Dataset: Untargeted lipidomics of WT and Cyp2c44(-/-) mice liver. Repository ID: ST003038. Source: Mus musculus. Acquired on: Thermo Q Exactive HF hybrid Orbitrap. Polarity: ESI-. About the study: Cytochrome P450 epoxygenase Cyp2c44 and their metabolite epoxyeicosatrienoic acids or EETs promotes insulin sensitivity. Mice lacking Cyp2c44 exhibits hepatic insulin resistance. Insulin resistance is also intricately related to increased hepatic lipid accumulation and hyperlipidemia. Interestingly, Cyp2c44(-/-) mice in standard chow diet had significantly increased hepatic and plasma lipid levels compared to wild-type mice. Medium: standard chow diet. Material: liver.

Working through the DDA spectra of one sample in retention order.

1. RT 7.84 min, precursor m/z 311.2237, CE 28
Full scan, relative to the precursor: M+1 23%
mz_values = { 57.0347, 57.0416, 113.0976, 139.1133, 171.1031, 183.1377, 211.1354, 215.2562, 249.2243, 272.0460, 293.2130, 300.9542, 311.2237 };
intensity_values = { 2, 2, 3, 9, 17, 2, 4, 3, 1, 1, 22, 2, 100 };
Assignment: The ion is C18H31O4-. Class: Fatty Acyls. Confidence 1.00.
Fragment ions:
m/z 311.2237 precursor
m/z 293.2130 C18H29O3- (H2O lost)
m/z 171.1031 C9H15O3- (C9H16O lost)
m/z 139.1133 C9H15O- (C9H16O3 lost)
m/z 113.0976 C7H13O- (C11H18O3 lost)
m/z 57.0347 C3H5O-

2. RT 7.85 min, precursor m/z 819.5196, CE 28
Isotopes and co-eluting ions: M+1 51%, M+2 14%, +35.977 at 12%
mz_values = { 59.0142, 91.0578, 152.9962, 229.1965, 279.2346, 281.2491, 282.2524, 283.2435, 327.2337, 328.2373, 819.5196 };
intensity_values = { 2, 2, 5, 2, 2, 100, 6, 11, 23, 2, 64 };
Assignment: phosphatidylglycerol (or its isomer BMP); PG 18:1_22:6; C46H77O10P; [M-H]-.
Fragment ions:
m/z 819.5196 precursor
m/z 327.2337 C22H31O2-
m/z 283.2435 C21H31-
m/z 281.2491 C18H33O2-
m/z 152.9962 C3H6O5P-

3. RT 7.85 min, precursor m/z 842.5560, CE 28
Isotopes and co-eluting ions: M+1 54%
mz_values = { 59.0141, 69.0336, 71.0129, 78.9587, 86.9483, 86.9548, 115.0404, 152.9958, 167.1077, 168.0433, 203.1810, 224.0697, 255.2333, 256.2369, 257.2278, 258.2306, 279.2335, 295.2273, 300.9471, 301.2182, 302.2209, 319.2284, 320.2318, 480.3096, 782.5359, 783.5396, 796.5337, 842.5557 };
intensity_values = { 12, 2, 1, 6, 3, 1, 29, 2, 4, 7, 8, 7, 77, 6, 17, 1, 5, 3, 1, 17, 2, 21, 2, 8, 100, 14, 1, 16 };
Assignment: Ion C45H81NO11P-, likely [M+HCOO]- of C44H80NO9P; structure open. Class: Glycerophospholipids. Confidence 0.98.
Fragment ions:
m/z 842.5557 precursor
m/z 782.5359 C43H77NO9P- (C2H4O2 lost)
m/z 480.3096 C23H47NO7P-
m/z 319.2284 C20H31O3-
m/z 301.2182 C20H29O2-
m/z 279.2335 C18H31O2-
m/z 257.2278 C19H29-
m/z 255.2333 C16H31O2-
m/z 224.0697 C7H15NO5P-
m/z 203.1810 C15H23-
m/z 168.0433 C4H11NO4P-
m/z 115.0404 C5H7O3-
m/z 78.9587 O3P-
m/z 59.0141 C2H3O2-

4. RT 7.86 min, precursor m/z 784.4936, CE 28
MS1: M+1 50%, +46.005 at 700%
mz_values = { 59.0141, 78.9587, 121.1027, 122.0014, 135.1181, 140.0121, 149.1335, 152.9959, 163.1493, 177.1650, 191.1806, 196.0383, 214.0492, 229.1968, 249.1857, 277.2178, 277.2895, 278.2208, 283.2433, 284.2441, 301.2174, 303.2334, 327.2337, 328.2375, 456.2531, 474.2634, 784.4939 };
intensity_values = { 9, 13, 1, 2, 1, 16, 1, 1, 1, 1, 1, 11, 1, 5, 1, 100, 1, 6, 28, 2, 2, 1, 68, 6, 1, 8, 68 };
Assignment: PE 18:3_22:6, C45H72NO8P, [M-H]-; phosphatidylethanolamine by its class-specific fragments.
Fragment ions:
m/z 784.4939 precursor
m/z 474.2634 C23H41NO7P-
m/z 327.2337 C22H31O2-
m/z 283.2433 C21H31-
m/z 277.2178 C18H29O2-
m/z 229.1968 C17H25-
m/z 196.0383 C5H11NO5P-
m/z 140.0121 C2H7NO4P-
m/z 78.9587 O3P-
m/z 59.0141 C2H3O2-

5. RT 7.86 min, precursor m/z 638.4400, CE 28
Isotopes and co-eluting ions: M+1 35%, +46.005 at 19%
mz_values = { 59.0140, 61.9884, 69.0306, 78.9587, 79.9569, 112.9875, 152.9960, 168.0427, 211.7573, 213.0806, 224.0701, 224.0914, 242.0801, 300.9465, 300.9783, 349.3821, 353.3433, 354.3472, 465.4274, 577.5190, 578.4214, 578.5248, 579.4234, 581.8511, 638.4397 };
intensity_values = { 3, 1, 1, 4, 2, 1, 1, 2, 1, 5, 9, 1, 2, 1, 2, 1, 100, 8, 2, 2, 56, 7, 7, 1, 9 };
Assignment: [M+HCOO]- of LPC 23:0, C31H64NO7P (rule-based lipid annotation).
Fragment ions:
m/z 638.4397 precursor
m/z 578.4214 C30H61NO7P- (C2H4O2 lost)
m/z 353.3433 C23H45O2-
m/z 224.0701 C7H15NO5P-
m/z 78.9587 O3P-

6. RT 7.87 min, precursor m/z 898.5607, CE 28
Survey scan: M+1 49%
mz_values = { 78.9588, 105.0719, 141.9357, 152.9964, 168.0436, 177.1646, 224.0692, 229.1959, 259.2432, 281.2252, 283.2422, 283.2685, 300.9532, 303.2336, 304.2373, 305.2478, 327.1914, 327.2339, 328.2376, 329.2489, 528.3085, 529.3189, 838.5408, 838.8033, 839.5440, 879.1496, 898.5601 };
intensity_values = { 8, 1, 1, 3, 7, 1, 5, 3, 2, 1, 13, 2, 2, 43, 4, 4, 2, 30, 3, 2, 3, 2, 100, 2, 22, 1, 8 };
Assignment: phosphatidylcholine; PC 20:4_22:6; C50H80NO8P; [M+HCOO]-.
Fragment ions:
m/z 898.5601 precursor
m/z 838.5408 C49H77NO8P- (C2H4O2 lost)
m/z 327.2339 C22H31O2-
m/z 303.2336 C20H31O2-
m/z 224.0692 C7H15NO5P-
m/z 168.0436 C4H11NO4P-
m/z 78.9588 O3P-

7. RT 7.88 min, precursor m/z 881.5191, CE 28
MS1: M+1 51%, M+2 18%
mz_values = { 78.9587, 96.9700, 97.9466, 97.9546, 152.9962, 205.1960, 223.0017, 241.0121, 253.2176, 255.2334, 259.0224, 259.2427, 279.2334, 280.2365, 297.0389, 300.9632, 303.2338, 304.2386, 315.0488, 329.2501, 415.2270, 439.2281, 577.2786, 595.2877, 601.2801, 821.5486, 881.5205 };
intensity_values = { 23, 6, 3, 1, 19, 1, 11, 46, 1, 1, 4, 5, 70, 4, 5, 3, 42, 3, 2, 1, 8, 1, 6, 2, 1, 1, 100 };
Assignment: Head-group and chain ions give phosphatidylinositol: PI 18:2_20:4, C47H79O13P, [M-H]-. Double-bond positions are not determined.
Fragment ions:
m/z 881.5205 precursor
m/z 577.2786 C27H46O11P-
m/z 303.2338 C20H31O2-
m/z 297.0389 C9H14O9P-
m/z 279.2334 C18H31O2-
m/z 259.2427 C19H31-
m/z 259.0224 C6H12O9P-
m/z 241.0121 C6H10O8P-
m/z 223.0017 C6H8O7P-
m/z 152.9962 C3H6O5P-
m/z 96.9700 H2O4P-
m/z 78.9587 O3P-

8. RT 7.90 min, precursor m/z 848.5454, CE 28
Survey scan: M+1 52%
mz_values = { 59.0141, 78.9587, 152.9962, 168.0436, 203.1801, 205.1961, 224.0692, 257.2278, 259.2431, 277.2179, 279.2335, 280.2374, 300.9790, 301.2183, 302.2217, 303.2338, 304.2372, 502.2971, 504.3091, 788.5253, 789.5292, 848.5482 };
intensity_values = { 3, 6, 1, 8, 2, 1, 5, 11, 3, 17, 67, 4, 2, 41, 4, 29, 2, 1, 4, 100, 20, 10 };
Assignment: [M+HCOO]- of PC 38:7, C46H78NO8P (rule-based lipid annotation). Only the total of carbons and double bonds is known.
Fragment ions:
m/z 848.5482 precursor
m/z 788.5253 C45H75NO8P- (C2H4O2 lost)
m/z 303.2338 C20H31O2-
m/z 301.2183 C20H29O2-
m/z 279.2335 C18H31O2-
m/z 277.2179 C18H29O2-
m/z 257.2278 C19H29-
m/z 224.0692 C7H15NO5P-
m/z 168.0436 C4H11NO4P-
m/z 78.9587 O3P-

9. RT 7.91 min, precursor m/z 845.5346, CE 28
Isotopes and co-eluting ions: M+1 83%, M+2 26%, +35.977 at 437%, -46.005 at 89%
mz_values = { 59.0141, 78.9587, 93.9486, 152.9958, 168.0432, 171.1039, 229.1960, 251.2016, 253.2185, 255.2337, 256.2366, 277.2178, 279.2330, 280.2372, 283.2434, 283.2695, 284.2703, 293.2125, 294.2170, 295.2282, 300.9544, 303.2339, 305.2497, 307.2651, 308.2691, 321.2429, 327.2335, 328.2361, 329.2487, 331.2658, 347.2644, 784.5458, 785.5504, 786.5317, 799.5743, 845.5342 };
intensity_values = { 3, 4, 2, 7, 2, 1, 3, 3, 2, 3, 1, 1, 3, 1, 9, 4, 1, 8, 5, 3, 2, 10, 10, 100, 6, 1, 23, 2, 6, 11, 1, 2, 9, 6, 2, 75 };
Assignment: Fragments are those of a phosphatidylglycerol (or its isomer BMP). Mass fits PG 42:8, C48H79O10P, as [M-H]-.
Fragment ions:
m/z 845.5342 precursor
m/z 331.2658 C22H35O2-
m/z 329.2487 C22H33O2-
m/z 327.2335 C22H31O2-
m/z 307.2651 C20H35O2-
m/z 305.2497 C20H33O2-
m/z 303.2339 C20H31O2-
m/z 293.2125 C18H29O3-
m/z 283.2434 C21H31-
m/z 152.9958 C3H6O5P-

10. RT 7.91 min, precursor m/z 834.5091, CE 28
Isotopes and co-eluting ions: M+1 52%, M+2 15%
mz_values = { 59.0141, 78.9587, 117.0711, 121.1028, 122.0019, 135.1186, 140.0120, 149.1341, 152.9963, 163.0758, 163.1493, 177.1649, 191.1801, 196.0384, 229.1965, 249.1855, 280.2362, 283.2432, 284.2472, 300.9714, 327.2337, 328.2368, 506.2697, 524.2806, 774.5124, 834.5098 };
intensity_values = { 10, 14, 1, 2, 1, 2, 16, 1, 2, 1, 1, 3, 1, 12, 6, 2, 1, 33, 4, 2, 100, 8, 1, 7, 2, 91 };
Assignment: Lipid: PE 22:6_22:6 (C49H74NO8P, [M-H]-). Chain lengths come from the fragments; sn-positions and double-bond positions are open.
Fragment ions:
m/z 834.5098 precursor
m/z 327.2337 C22H31O2-
m/z 283.2432 C21H31-
m/z 229.1965 C17H25-
m/z 196.0384 C5H11NO5P-
m/z 140.0120 C2H7NO4P-
m/z 78.9587 O3P-
m/z 59.0141 C2H3O2-

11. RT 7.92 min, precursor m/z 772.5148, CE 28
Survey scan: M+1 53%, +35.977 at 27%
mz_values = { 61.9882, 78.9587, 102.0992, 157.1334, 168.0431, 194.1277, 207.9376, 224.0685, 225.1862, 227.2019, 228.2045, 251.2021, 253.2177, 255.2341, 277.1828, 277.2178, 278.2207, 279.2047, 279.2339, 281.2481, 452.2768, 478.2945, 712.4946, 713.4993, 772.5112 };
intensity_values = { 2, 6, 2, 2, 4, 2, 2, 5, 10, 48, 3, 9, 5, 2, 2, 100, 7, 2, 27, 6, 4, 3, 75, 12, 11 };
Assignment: [M+HCOO]- of PC 14:0_18:3, C40H74NO8P (rule-based lipid annotation).
Fragment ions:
m/z 772.5112 precursor
m/z 712.4946 C39H71NO8P- (C2H4O2 lost)
m/z 281.2481 C18H33O2-
m/z 279.2339 C18H31O2-
m/z 277.2178 C18H29O2-
m/z 253.2177 C16H29O2-
m/z 251.2021 C16H27O2-
m/z 227.2019 C14H27O2-
m/z 225.1862 C14H25O2-
m/z 78.9587 O3P-

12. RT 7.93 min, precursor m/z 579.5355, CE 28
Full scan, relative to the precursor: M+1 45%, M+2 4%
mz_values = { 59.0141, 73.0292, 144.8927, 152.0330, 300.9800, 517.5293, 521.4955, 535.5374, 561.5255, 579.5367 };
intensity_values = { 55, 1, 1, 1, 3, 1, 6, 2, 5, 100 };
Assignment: Level 4: C37H72O4 | [M-H]-.
Fragment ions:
m/z 579.5367 precursor
m/z 561.5255 C37H69O3- (H2O lost)
m/z 521.4955 C34H65O3- (C3H6O lost)
m/z 59.0141 C2H3O2-

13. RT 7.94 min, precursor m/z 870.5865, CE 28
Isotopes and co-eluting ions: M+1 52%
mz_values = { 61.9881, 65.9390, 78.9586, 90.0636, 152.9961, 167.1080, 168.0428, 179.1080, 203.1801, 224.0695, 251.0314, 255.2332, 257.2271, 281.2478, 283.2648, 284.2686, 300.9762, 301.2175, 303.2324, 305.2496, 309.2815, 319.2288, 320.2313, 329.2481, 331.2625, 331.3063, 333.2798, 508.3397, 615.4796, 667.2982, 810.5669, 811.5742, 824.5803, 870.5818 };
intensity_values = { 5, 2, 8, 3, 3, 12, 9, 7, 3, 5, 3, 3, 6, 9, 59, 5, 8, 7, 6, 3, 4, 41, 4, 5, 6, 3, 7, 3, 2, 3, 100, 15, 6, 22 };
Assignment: The ion is C47H85NO11P-. Class: Glycerophospholipids. Confidence 0.96.
Fragment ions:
m/z 870.5818 precursor
m/z 824.5803 C46H83NO9P- (CH2O2 lost)
m/z 811.5742 C45H82NO9P-•
m/z 810.5669 C45H81NO9P- (C2H4O2 lost)
m/z 333.2798 C22H37O2-
m/z 329.2481 C22H33O2-
m/z 319.2288 C20H31O3-
m/z 303.2324 C20H31O2-
m/z 301.2175 C20H29O2-
m/z 300.9762 C10H6O9P-
m/z 283.2648 C18H35O2-
m/z 257.2271 C19H29-
m/z 224.0695 C7H15NO5P-
m/z 179.1080 C11H15O2-
m/z 168.0428 C4H11NO4P-
m/z 167.1080 C10H15O2-
m/z 78.9586 O3P-

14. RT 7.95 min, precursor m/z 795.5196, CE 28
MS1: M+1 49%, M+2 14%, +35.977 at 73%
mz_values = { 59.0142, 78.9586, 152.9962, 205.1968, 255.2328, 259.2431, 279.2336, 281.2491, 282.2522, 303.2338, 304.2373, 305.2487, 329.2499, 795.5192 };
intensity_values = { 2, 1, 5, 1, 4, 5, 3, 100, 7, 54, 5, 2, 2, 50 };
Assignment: PG 18:1_20:4, C44H77O10P, [M-H]-; phosphatidylglycerol (or its isomer BMP) by its class-specific fragments.
Fragment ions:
m/z 795.5192 precursor
m/z 303.2338 C20H31O2-
m/z 281.2491 C18H33O2-
m/z 259.2431 C19H31-
m/z 152.9962 C3H6O5P-

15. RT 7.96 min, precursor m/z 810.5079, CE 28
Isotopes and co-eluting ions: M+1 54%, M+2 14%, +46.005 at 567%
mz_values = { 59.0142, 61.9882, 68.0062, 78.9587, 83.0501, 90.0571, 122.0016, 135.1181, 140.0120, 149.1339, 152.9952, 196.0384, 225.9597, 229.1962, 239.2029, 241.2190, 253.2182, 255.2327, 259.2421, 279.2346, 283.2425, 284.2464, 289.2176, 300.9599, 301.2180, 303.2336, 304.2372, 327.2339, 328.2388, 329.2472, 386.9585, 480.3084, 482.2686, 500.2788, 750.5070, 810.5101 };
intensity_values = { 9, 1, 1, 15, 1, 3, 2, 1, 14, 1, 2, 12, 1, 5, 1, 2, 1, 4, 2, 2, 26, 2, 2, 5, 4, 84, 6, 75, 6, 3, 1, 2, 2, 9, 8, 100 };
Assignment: Fragments are those of a phosphatidylethanolamine. Mass fits PE 20:4_22:6, C47H74NO8P, as [M-H]-.
Fragment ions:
m/z 810.5101 precursor
m/z 500.2788 C25H43NO7P-
m/z 327.2339 C22H31O2-
m/z 303.2336 C20H31O2-
m/z 301.2180 C20H29O2-
m/z 283.2425 C21H31-
m/z 255.2327 C16H31O2-
m/z 229.1962 C17H25-
m/z 196.0384 C5H11NO5P-
m/z 140.0120 C2H7NO4P-
m/z 78.9587 O3P-
m/z 59.0142 C2H3O2-

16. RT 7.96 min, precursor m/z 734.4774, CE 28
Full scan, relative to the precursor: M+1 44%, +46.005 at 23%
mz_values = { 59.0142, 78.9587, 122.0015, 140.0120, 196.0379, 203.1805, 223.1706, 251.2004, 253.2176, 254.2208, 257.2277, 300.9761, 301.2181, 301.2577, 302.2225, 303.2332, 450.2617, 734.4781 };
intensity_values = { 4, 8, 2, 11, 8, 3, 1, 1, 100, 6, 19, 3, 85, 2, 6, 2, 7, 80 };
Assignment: [M-H]- of PE 16:1_20:5, C41H70NO8P (rule-based lipid annotation).
Fragment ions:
m/z 734.4781 precursor
m/z 450.2617 C21H41NO7P-
m/z 301.2181 C20H29O2-
m/z 257.2277 C19H29-
m/z 253.2176 C16H29O2-
m/z 196.0379 C5H11NO5P-
m/z 140.0120 C2H7NO4P-
m/z 78.9587 O3P-
m/z 59.0142 C2H3O2-

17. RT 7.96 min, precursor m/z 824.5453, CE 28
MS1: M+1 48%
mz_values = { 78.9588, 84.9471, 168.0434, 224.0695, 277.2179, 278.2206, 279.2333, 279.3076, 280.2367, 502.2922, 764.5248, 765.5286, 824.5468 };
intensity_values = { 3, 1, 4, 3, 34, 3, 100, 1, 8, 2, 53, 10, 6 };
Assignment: Head-group and chain ions give phosphatidylcholine: PC 18:2_18:3, C44H78NO8P, [M+HCOO]-.
Fragment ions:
m/z 824.5468 precursor
m/z 764.5248 C43H75NO8P- (C2H4O2 lost)
m/z 279.2333 C18H31O2-
m/z 277.2179 C18H29O2-

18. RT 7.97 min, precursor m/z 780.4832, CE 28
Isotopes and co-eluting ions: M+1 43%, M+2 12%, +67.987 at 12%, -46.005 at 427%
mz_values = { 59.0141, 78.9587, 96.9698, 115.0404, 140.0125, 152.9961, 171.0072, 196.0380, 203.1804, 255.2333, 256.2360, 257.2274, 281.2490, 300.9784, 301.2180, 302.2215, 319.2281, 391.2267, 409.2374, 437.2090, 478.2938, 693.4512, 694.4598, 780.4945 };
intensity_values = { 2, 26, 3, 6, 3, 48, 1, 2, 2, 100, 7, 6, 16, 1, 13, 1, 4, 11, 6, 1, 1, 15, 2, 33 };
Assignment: Fragments are those of a phosphatidylserine. Mass fits PS 16:0_20:5, C42H72NO10P, as [M-H]-. Chain lengths come from the fragments; sn-positions and double-bond positions are open.
Fragment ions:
m/z 693.4512 C39H66O8P- (C3H5NO2 lost)
m/z 409.2374 C19H38O7P-
m/z 391.2267 C19H36O6P-
m/z 319.2281 C20H31O3-
m/z 301.2180 C20H29O2-
m/z 281.2490 C18H33O2-
m/z 257.2274 C19H29-
m/z 255.2333 C16H31O2-
m/z 152.9961 C3H6O5P-
m/z 115.0404 C5H7O3-
m/z 78.9587 O3P-
